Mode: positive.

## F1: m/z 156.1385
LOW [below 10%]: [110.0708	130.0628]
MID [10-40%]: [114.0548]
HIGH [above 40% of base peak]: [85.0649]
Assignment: The ion is C9H18NO+. Estimated probability 0.97. Retention time: 2.9 min.
Fragment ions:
85.0649 = C5H9O+

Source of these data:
Species: Zea mays, Bacillus subtilis
MS platform: Q-Exactive
Study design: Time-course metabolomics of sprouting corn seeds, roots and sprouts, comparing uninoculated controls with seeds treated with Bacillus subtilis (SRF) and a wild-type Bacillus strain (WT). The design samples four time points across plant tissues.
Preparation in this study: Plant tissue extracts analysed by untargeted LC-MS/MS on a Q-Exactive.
Material: root
Time: time point T4
Project: Corn Time Laps II
Tags: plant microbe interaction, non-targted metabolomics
